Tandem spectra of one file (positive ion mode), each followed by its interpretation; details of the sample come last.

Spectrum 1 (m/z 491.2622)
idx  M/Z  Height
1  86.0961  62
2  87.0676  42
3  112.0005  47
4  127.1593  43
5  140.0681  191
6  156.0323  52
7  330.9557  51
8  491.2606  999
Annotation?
Unassigned. RT = 206 s

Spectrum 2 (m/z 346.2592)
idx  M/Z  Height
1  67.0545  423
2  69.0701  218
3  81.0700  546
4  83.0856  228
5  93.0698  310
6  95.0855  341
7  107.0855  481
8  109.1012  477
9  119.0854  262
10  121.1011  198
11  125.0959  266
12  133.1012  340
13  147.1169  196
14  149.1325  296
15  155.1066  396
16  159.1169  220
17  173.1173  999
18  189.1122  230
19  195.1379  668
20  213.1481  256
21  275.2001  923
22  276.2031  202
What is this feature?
Likely formula C18H32O5 ([M+NH4]+, ion C18H36NO5+). Class: Fatty Acyls. Confidence 0.99. RT = 216 s.
Assigned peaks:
275.2001 C18H27O2+ (H9NO3 lost)
213.1481 C12H21O3+
189.1122 C9H17O4+
173.1173 C9H17O3+
159.1169 C12H15+
155.1066 C9H15O2+
149.1325 C11H17+
147.1169 C11H15+
133.1012 C10H13+
125.0959 C8H13O+
121.1011 C9H13+
119.0854 C9H11+
109.1012 C8H13+
107.0855 C8H11+
95.0855 C7H11+
93.0698 C7H9+
83.0856 C6H11+
81.0700 C6H9+
69.0701 C5H9+
67.0545 C5H7+

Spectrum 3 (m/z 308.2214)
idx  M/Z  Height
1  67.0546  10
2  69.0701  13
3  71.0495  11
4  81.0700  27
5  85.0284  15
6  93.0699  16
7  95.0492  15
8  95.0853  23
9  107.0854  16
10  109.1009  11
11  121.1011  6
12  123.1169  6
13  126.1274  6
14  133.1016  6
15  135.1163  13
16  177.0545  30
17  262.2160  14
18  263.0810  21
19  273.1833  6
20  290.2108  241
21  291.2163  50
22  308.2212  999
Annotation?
The ion is C18H30NO3+. Confidence 0.99. RT = 202 s.
Assigned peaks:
308.2212 C18H30NO3+ (precursor)
290.2108 C18H28NO2+ (H2O lost)
262.2160 C17H28NO+ (CH2O2 lost)
135.1163 C10H15+
109.1009 C8H13+
107.0854 C8H11+
95.0853 C7H11+
95.0492 C6H7O+
93.0699 C7H9+
85.0284 C4H5O2+
81.0700 C6H9+
71.0495 C4H7O+
69.0701 C5H9+
67.0546 C5H7+

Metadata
Species: Mus musculus
Mass spectrometer: Q Exactive
Preparation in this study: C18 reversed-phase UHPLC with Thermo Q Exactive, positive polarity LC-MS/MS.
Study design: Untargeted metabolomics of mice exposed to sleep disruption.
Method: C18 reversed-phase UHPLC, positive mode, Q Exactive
Strain: C57BL/6N
Treatment: sleep disruption (group not specified)
Dataset: ONR MouseStudy
Accession: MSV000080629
